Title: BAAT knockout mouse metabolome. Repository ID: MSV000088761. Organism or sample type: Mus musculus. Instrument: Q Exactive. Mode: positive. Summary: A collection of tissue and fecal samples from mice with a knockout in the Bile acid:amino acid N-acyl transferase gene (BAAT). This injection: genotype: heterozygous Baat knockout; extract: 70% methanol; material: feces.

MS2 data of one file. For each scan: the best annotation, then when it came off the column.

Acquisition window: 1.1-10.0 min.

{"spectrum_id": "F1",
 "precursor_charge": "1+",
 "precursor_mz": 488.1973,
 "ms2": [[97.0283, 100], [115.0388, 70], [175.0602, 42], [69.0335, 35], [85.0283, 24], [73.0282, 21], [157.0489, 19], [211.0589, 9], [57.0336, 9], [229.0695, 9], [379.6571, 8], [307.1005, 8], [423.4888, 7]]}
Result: Ion C18H34NO14+, likely [M+NH4]+ of C18H30O14; structure open. Class: Organooxygen compounds. RT 2.4 min.
Peak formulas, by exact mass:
  229.0695 C10H13O6+
  211.0589 C10H11O5+
  175.0602 C7H11O5+
  157.0489 C7H9O4+
  115.0388 C5H7O3+
  97.0283 C5H5O2+
  85.0283 C4H5O2+
  73.0282 C3H5O2+
  69.0335 C4H5O+
  57.0336 C3H5O+

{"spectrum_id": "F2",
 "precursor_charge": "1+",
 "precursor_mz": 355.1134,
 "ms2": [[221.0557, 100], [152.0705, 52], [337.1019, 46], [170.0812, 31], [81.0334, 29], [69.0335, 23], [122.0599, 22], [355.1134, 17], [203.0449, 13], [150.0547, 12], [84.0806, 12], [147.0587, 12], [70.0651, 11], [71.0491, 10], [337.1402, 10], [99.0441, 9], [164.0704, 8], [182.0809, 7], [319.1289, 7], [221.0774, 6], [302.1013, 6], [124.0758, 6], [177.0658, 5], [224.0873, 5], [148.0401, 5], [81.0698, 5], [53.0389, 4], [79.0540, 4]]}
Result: Best ion formula, uncertain: C15H19N2O8+. RT 3.0 min.
Peak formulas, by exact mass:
  355.1134 precursor
  337.1019 C15H17N2O7+
  221.0774 C7H13N2O6+
  221.0557 C10H9N2O4+
  203.0449 C10H7N2O3+
  182.0809 C9H12NO3+
  177.0658 C9H9N2O2+
  170.0812 C8H12NO3+
  164.0704 C9H10NO2+
  152.0705 C8H10NO2+
  150.0547 C8H8NO2+
  148.0401 C8H6NO2+
  124.0758 C7H10NO+
  122.0599 C7H8NO+
  99.0441 C5H7O2+
  84.0806 C5H10N+
  81.0698 C6H9+
  81.0334 C5H5O+
  71.0491 C4H7O+
  70.0651 C4H8N+
  69.0335 C4H5O+
  53.0389 C4H5+

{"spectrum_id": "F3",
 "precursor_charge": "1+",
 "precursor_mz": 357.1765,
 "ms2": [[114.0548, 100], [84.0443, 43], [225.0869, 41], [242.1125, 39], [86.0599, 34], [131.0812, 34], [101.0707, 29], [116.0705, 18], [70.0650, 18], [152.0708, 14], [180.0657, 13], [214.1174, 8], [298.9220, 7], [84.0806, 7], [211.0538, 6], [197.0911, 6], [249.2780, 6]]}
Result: Ion C15H25N4O6+, likely [M+H]+ of C15H24N4O6; structure open. Class: Carboxylic acids and derivatives. RT 1.9 min.
Peak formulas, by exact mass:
  242.1125 C10H16N3O4+
  225.0869 C10H13N2O4+
  214.1174 C9H16N3O3+
  197.0911 C9H13N2O3+
  180.0657 C9H10NO3+
  152.0708 C8H10NO2+
  131.0812 C5H11N2O2+
  116.0705 C5H10NO2+
  114.0548 C5H8NO2+
  101.0707 C4H9N2O+
  86.0599 C4H8NO+
  84.0806 C5H10N+
  84.0443 C4H6NO+
  70.0650 C4H8N+

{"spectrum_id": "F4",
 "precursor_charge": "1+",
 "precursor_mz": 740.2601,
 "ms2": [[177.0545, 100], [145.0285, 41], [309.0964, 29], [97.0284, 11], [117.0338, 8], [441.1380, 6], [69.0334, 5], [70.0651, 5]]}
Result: Ion C30H46NO20+, likely [M+NH4]+ of C30H42O20; structure open. Class: Cinnamic acids and derivatives. RT 3.6 min.
Candidates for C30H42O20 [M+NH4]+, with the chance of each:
  0.09 COc1cc(C=CC(=O)OCC2OC(OC3C(O)COC(OC4COC(OC5COC(O)C(O)C5O)C(O)C4O)C3O)C(O)C2O)ccc1O
  0.07 COc1cc(C=CC(=O)OCC2OC(OC3C(O)COC(OC4COC(O)C(O)C4O)C3O)C(OC3OCC(O)C(O)C3O)C2O)ccc1O
  0.04 COc1cc(C=CC(=O)OCC2OC(OC3C(OC4OCC(O)C(O)C4O)COC(OC(CO)C(O)C(O)C=O)C3O)C(O)C2O)ccc1O
  0.80 other
Peak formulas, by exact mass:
  441.1380 C20H25O11+
  309.0964 C15H17O7+
  177.0545 C10H9O3+
  145.0285 C9H5O2+
  117.0338 C8H5O+
  97.0284 C5H5O2+
  69.0334 C4H5O+

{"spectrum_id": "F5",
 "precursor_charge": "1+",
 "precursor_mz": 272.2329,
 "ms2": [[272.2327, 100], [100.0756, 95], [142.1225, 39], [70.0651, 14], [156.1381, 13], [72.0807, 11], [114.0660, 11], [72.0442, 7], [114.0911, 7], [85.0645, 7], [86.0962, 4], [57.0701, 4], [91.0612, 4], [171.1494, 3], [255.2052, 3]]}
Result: Ion C14H30N3O2+, likely [M+H]+ of C14H29N3O2; structure open. RT 3.4 min.
Candidates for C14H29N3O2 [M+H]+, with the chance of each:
  0.16 CCCCC(=O)NCCCCNCCCNC(C)=O (in silico)
  0.05 CCCCC(=O)NCCCNCCCCNC(C)=O (in silico)
  0.79 other
Peak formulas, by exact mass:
  272.2327 precursor
  156.1381 C9H18NO+
  142.1225 C8H16NO+
  114.0911 C6H12NO+
  114.0660 C4H8N3O+
  100.0756 C5H10NO+
  86.0962 C5H12N+
  85.0645 C5H9O+
  72.0807 C4H10N+
  72.0442 C3H6NO+
  70.0651 C4H8N+
  57.0701 C4H9+
